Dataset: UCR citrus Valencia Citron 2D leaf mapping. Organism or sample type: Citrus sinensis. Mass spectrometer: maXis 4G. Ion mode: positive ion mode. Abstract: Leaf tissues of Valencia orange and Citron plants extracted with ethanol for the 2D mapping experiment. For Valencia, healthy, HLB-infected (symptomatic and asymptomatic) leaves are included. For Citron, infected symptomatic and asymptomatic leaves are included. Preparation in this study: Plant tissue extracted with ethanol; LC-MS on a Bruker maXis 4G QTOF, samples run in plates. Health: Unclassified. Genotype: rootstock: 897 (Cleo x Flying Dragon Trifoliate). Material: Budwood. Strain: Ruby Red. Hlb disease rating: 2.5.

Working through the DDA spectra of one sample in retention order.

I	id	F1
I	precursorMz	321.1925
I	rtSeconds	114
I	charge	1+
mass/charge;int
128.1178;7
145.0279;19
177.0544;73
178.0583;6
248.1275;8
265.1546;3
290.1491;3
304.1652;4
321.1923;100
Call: Level 3: related to the [M+H]+ ion of Feruloyl agmatine, COc1cc(C=CC(=O)NCCCCN=C(N)N)ccc1O, with +CH2 (+14.0157 Da). So [M+H]+ of C16H24N4O3. Probably one more CH2 (methylated form or homolog); the site is not known. The link is tentative.
Fragment ions: m/z 128.1178 C6H14N3+ | m/z 145.0279 C9H5O2+ | m/z 177.0544 C10H9O3+ | m/z 248.1275 C14H18NO3+ (loss of C2H7N3) | m/z 290.1491 C15H20N3O3+ (loss of CH5N) | m/z 304.1652 C16H22N3O3+ (loss of NH3) | m/z 321.1923 C16H25N4O3+ (precursor)

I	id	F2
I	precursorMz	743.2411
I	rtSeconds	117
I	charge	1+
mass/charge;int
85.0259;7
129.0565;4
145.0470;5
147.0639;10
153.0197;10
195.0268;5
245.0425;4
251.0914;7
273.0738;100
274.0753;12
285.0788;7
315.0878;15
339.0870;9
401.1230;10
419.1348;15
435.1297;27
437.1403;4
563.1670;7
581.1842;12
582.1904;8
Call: Ion C33H43O19+, likely [M+H]+ of C33H42O19; structure open. Likely class: Flavonoids. Estimated probability 0.95.
Fragment ions: m/z 147.0639 C6H11O4+ | m/z 195.0268 C9H7O5+ | m/z 245.0425 C13H9O5+ | m/z 251.0914 C13H15O5+ | m/z 273.0738 C15H13O5+ | m/z 285.0788 C9H17O10+ | m/z 315.0878 C17H15O6+ | m/z 339.0870 C19H15O6+ | m/z 401.1230 C21H21O8+ | m/z 419.1348 C21H23O9+ | m/z 437.1403 C21H25O10+ | m/z 581.1842 C27H33O14+

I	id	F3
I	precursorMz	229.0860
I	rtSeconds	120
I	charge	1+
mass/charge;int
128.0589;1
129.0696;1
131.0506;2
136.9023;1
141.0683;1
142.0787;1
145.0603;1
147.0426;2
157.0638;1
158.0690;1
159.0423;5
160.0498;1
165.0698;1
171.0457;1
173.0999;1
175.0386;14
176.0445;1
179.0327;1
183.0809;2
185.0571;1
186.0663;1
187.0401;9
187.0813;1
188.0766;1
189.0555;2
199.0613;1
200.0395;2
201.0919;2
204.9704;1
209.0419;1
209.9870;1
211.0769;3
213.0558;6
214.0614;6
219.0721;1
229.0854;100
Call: The ion is C14H13O3+. Estimated probability 1.00.
Fragment ions: m/z 129.0696 C10H9+ | m/z 141.0683 C11H9+ (loss of C3H4O3) | m/z 147.0426 C9H7O2+ (loss of C5H6O) | m/z 157.0638 C11H9O+ (loss of C3H4O2) | m/z 159.0423 C10H7O2+ (loss of C4H6O) | m/z 165.0698 C13H9+ (loss of CH2O2 + H2O) | m/z 175.0386 C10H7O3+ (loss of C4H6) | m/z 183.0809 C13H11O+ (loss of CH2O2) | m/z 187.0401 C11H7O3+ (loss of C3H6) | m/z 189.0555 C11H9O3+ (loss of C3H4) | m/z 201.0919 C13H13O2+ (loss of CO) | m/z 213.0558 C13H9O3+ (loss of CH4) | m/z 229.0854 C14H13O3+ (precursor)

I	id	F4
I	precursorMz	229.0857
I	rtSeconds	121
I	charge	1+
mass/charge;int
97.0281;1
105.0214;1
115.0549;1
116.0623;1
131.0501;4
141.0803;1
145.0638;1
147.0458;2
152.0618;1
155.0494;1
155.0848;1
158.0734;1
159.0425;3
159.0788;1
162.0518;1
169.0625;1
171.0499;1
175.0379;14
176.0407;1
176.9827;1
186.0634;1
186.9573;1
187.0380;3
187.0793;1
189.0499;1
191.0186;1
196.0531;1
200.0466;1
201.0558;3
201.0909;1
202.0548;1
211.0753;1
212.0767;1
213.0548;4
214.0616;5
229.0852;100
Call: The ion is C14H13O3+. Estimated probability 1.00.
Fragment ions: m/z 97.0281 C5H5O2+ | m/z 115.0549 C9H7+ | m/z 131.0501 C9H7O+ (loss of C5H6O2) | m/z 145.0638 C10H9O+ (loss of C4H4O2) | m/z 155.0494 C11H7O+ (loss of C3H6O2) | m/z 155.0848 C12H11+ (loss of C2H2O3) | m/z 159.0425 C10H7O2+ (loss of C4H6O) | m/z 159.0788 C11H11O+ (loss of C3H2O2) | m/z 175.0379 C10H7O3+ (loss of C4H6) | m/z 187.0380 C11H7O3+ (loss of C3H6) | m/z 201.0558 C12H9O3+ (loss of C2H4) | m/z 201.0909 C13H13O2+ (loss of CO) | m/z 211.0753 C14H11O2+ (loss of H2O) | m/z 213.0548 C13H9O3+ (loss of CH4) | m/z 229.0852 C14H13O3+ (precursor)

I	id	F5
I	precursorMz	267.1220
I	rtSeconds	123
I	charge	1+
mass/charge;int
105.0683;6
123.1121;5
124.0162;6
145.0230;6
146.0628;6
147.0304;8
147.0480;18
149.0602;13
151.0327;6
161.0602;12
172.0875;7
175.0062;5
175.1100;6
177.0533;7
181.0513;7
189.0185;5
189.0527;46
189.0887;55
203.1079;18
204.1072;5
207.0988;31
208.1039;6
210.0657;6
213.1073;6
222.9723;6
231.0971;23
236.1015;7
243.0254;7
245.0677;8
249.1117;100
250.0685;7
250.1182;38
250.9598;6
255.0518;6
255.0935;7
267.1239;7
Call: Ion C14H19O5+, likely [M+H]+ of C14H18O5; structure open. Estimated probability 0.92.
Structure candidates for C14H18O5 [M+H]+, most likely first: CC(C)(O)C1Cc2c(ccc(CCC(=O)O)c2O)O1 0.11 | CC(C)(O)C1Cc2ccc(CCC(=O)O)c(O)c2O1 0.09 | CC(C)(O)C1Cc2cc(CCC(=O)O)c(O)cc2O1 (in silico) 0.04 | something else 0.76
Fragment ions: m/z 105.0683 C8H9+ | m/z 149.0602 C9H9O2+ | m/z 161.0602 C10H9O2+ | m/z 175.1100 C12H15O+ (loss of C2H4O4) | m/z 177.0533 C10H9O3+ (loss of C4H10O2) | m/z 189.0527 C11H9O3+ (loss of C3H10O2) | m/z 203.1079 C13H15O2+ (loss of CH2O2 + H2O) | m/z 249.1117 C14H17O4+ (loss of H2O) | m/z 267.1239 C14H19O5+ (precursor)

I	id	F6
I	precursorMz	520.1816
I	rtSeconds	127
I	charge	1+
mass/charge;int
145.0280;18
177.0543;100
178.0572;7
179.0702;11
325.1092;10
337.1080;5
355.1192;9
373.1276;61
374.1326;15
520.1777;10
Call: The ion is C25H30NO11+. Likely class: Carboxylic acids and derivatives. Estimated probability 0.97.
Fragment ions: m/z 145.0280 C9H5O2+ | m/z 177.0543 C10H9O3+ | m/z 179.0702 C10H11O3+ | m/z 337.1080 C20H17O5+ | m/z 373.1276 C20H21O7+ | m/z 520.1777 C25H30NO11+ (precursor)

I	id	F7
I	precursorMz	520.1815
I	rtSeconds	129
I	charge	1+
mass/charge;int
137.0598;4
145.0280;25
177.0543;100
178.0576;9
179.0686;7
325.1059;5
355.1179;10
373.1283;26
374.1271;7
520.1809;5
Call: The ion is C25H30NO11+. Likely class: Carboxylic acids and derivatives. Estimated probability 0.97.
Fragment ions: m/z 137.0598 C8H9O2+ | m/z 145.0280 C9H5O2+ | m/z 177.0543 C10H9O3+ | m/z 179.0686 C10H11O3+ | m/z 325.1059 C19H17O5+ | m/z 355.1179 C20H19O6+ | m/z 373.1283 C20H21O7+ | m/z 520.1809 C25H30NO11+ (precursor)

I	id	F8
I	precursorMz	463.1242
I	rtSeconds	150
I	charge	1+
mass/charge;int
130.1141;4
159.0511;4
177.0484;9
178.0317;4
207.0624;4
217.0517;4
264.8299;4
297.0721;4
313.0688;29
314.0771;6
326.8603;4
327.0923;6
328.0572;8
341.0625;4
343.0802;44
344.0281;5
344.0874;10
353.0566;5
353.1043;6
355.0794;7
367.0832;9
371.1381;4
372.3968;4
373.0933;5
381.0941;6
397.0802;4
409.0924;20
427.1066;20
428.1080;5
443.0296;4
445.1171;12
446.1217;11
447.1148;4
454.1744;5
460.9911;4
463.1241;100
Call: The ion is C22H23O11+. Likely class: Flavonoids. Estimated probability 1.00.
Fragment ions: m/z 313.0688 C17H13O6+ | m/z 341.0625 C18H13O7+ | m/z 343.0802 C18H15O7+ | m/z 355.0794 C19H15O7+ | m/z 367.0832 C20H15O7+ (loss of C2H8O4) | m/z 373.0933 C19H17O8+ (loss of C3H6O3) | m/z 381.0941 C21H17O7+ (loss of CH6O4) | m/z 409.0924 C22H17O8+ (loss of 3 H2O) | m/z 463.1241 C22H23O11+ (precursor)

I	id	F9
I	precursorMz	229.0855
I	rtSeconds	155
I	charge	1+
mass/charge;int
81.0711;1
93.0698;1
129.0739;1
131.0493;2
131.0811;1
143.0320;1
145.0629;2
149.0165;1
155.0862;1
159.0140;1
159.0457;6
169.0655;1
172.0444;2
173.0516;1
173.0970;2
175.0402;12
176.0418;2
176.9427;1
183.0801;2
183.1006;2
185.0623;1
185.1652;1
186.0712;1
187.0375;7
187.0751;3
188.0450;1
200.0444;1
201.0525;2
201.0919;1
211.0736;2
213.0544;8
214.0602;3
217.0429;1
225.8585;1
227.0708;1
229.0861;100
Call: The ion is C14H13O3+. Estimated probability 1.00.
Fragment ions: m/z 81.0711 C6H9+ | m/z 93.0698 C7H9+ | m/z 131.0493 C9H7O+ (loss of C5H6O2) | m/z 155.0862 C12H11+ (loss of C2H2O3) | m/z 169.0655 C12H9O+ (loss of C2H4O2) | m/z 173.0970 C12H13O+ (loss of C2O2) | m/z 175.0402 C10H7O3+ (loss of C4H6) | m/z 183.0801 C13H11O+ (loss of CH2O2) | m/z 187.0375 C11H7O3+ (loss of C3H6) | m/z 187.0751 C12H11O2+ (loss of C2H2O) | m/z 201.0525 C12H9O3+ (loss of C2H4) | m/z 201.0919 C13H13O2+ (loss of CO) | m/z 211.0736 C14H11O2+ (loss of H2O) | m/z 213.0544 C13H9O3+ (loss of CH4) | m/z 229.0861 C14H13O3+ (precursor)

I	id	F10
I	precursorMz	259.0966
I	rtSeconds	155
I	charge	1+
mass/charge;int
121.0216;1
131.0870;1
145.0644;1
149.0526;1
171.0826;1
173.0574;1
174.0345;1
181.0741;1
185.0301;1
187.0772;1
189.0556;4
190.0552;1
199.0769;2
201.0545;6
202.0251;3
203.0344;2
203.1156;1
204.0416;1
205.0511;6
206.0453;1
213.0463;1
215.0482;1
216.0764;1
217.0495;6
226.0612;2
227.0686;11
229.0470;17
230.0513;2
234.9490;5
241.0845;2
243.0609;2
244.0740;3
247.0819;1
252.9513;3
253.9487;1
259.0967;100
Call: Ion C15H15O4+, likely [M+H]+ of C15H14O4; structure open. Estimated probability 0.85.
Structure candidates for C15H14O4 [M+H]+, most likely first: Xanthoxyletin, COc1c2c(cc3oc(=O)ccc13)OC(C)(C)C=C2 0.24 | 5-Methoxyseselin, COc1cc2c(c3oc(=O)ccc13)C=CC(C)(C)O2 0.07 | something else 0.69
Fragment ions: m/z 145.0644 C10H9O+ | m/z 189.0556 C11H9O3+ (loss of C4H6O) | m/z 201.0545 C12H9O3+ (loss of C3H6O) | m/z 203.0344 C11H7O4+ (loss of C4H8) | m/z 217.0495 C12H9O4+ (loss of C3H6) | m/z 227.0686 C14H11O3+ (loss of CH4O) | m/z 229.0470 C13H9O4+ (loss of C2H6) | m/z 241.0845 C15H13O3+ (loss of H2O) | m/z 259.0967 C15H15O4+ (precursor)

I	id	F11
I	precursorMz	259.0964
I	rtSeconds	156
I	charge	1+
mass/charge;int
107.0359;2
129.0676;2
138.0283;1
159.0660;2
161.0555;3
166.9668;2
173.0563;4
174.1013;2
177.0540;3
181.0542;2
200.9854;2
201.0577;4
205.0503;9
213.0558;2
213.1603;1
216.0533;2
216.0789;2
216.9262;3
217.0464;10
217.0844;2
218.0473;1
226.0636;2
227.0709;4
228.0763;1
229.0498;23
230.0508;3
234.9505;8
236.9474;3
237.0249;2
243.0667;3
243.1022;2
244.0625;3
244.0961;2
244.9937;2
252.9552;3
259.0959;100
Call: The ion is C15H15O4+. Estimated probability 0.99.
Structure candidates for C15H14O4 [M+H]+, most likely first: 5-Methoxyseselin, COc1cc2c(c3oc(=O)ccc13)C=CC(C)(C)O2 0.07 | Alloxanthoxyletin, COc1cc2oc(=O)ccc2c2c1C=CC(C)(C)O2 0.04 | Luvangetin, COc1c2c(cc3ccc(=O)oc13)C=CC(C)(C)O2 0.03 | something else 0.86
Fragment ions: m/z 159.0660 C7H11O4+ | m/z 177.0540 C10H9O3+ (loss of C5H6O) | m/z 205.0503 C11H9O4+ (loss of C4H6) | m/z 213.0558 C13H9O3+ (loss of C2H6O) | m/z 217.0844 C13H13O3+ (loss of C2H2O) | m/z 227.0709 C14H11O3+ (loss of CH4O) | m/z 229.0498 C13H9O4+ (loss of C2H6) | m/z 243.0667 C14H11O4+ (loss of CH4) | m/z 259.0959 C15H15O4+ (precursor)

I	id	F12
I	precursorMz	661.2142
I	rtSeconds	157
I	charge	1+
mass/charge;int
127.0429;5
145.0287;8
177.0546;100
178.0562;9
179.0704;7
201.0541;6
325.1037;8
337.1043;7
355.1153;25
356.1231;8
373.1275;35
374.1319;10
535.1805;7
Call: The ion is C32H37O15+. Estimated probability 0.98.
Fragment ions: m/z 145.0287 C9H5O2+ | m/z 177.0546 C10H9O3+ | m/z 179.0704 C10H11O3+ | m/z 201.0541 C12H9O3+ | m/z 325.1037 C19H17O5+ | m/z 337.1043 C20H17O5+ | m/z 355.1153 C20H19O6+ | m/z 373.1275 C20H21O7+ | m/z 535.1805 C26H31O12+

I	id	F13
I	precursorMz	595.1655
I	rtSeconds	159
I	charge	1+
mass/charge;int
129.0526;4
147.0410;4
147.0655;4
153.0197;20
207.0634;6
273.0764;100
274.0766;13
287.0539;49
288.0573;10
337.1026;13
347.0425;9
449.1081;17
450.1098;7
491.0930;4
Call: The ion is C27H31O15+. Likely class: Flavonoids. Estimated probability 1.00.
Fragment ions: m/z 147.0655 C6H11O4+ | m/z 207.0634 C11H11O4+ | m/z 273.0764 C15H13O5+ | m/z 287.0539 C15H11O6+ | m/z 347.0425 C9H15O14+ | m/z 449.1081 C21H21O11+ | m/z 491.0930 C26H19O10+

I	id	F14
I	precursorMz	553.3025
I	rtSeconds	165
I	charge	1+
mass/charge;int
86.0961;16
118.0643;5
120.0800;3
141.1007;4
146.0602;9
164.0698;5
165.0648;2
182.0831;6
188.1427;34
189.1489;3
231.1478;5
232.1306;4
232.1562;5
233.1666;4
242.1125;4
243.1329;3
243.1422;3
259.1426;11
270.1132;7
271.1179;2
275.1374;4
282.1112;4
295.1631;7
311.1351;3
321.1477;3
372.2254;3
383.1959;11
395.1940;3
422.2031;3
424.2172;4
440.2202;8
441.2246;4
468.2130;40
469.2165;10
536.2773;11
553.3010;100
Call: Ion C30H41N4O6+, likely [M+H]+ of C30H40N4O6; structure open. Estimated probability 0.91.
Fragment ions: m/z 86.0961 C5H12N+ | m/z 118.0643 C8H8N+ | m/z 120.0800 C8H10N+ | m/z 141.1007 C7H13N2O+ | m/z 146.0602 C9H8NO+ | m/z 164.0698 C9H10NO2+ | m/z 165.0648 C8H9N2O2+ | m/z 188.1427 C13H18N+ | m/z 231.1478 C14H19N2O+ | m/z 242.1125 C10H16N3O4+ | m/z 243.1329 C11H19N2O4+ | m/z 259.1426 C15H19N2O2+ | m/z 270.1132 C16H16NO3+ | m/z 275.1374 C15H19N2O3+ | m/z 282.1112 C17H16NO3+ | m/z 311.1351 C13H19N4O5+ | m/z 321.1477 C21H21O3+ | m/z 372.2254 C21H30N3O3+ | m/z 383.1959 C22H27N2O4+ | m/z 422.2031 C24H28N3O4+ | m/z 468.2130 C25H30N3O6+ (loss of C5H11N) | m/z 536.2773 C30H38N3O6+ (loss of NH3) | m/z 553.3010 C30H41N4O6+ (precursor)

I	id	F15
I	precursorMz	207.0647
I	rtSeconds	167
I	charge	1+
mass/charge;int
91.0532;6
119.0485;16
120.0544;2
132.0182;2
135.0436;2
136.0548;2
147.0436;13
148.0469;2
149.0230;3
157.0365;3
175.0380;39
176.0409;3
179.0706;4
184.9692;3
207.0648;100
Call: The ion is C11H11O4+. May be an in-source fragment. Estimated probability 1.00.
Fragment ions: m/z 91.0532 C7H7+ | m/z 119.0485 C8H7O+ (loss of C3H4O3) | m/z 135.0436 C8H7O2+ (loss of C3H4O2) | m/z 147.0436 C9H7O2+ (loss of C2H4O2) | m/z 149.0230 C8H5O3+ (loss of C3H6O) | m/z 175.0380 C10H7O3+ (loss of CH4O) | m/z 179.0706 C10H11O3+ (loss of CO) | m/z 207.0648 C11H11O4+ (precursor)

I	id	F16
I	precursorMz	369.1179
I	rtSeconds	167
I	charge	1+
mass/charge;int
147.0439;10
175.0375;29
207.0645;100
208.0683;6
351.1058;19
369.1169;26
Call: The ion is C17H21O9+. Likely class: Cinnamic acids and derivatives. Estimated probability 1.00.
Fragment ions: m/z 147.0439 C9H7O2+ | m/z 175.0375 C10H7O3+ | m/z 207.0645 C11H11O4+ | m/z 351.1058 C17H19O8+ (loss of H2O) | m/z 369.1169 C17H21O9+ (precursor)

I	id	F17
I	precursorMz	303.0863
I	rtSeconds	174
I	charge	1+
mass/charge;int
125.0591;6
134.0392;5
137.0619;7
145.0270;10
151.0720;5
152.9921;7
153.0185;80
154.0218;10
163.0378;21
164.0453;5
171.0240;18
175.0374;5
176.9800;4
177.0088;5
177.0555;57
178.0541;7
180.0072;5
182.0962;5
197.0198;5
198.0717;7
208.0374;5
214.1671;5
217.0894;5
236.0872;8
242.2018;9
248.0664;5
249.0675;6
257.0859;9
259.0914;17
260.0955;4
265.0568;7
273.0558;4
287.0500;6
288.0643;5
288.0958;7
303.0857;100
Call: The ion is C16H15O6+. Estimated probability 1.00.
Structure candidates for C16H14O6 [M+H]+, most likely first: homoeriodictyol chalcone, COc1cc(C=CC(=O)c2c(O)cc(O)cc2O)ccc1O 0.14 | COc1ccc(C=CC(=O)c2c(O)cc(O)cc2O)cc1O 0.03 | something else 0.83
Fragment ions: m/z 125.0591 C7H9O2+ | m/z 145.0270 C9H5O2+ | m/z 153.0185 C7H5O4+ | m/z 163.0378 C9H7O3+ | m/z 175.0374 C10H7O3+ | m/z 177.0555 C10H9O3+ | m/z 303.0857 C16H15O6+ (precursor)

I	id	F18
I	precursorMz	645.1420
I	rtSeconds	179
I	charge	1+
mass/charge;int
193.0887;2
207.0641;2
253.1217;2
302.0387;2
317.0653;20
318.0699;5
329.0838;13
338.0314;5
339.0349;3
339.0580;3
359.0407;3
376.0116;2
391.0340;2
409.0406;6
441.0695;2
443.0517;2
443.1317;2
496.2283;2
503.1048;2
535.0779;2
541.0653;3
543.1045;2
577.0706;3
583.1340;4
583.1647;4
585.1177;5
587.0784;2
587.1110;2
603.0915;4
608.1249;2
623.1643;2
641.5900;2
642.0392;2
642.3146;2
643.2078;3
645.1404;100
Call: Ion C28H30NaO16+, likely [M+Na]+ of C28H30O16; structure open. Estimated probability 0.99.
Fragment ions: m/z 253.1217 C17H17O2+ | m/z 339.0349 C14H11O10+ | m/z 339.0580 C11H15O12+ | m/z 409.0406 C17H13O12+ | m/z 503.1048 C20H23O15+ | m/z 585.1177 C26H26NaO14+ (loss of C2H4O2) | m/z 603.0915 C25H24NaO16+ (loss of C3H6) | m/z 645.1404 C28H30NaO16+ (precursor)
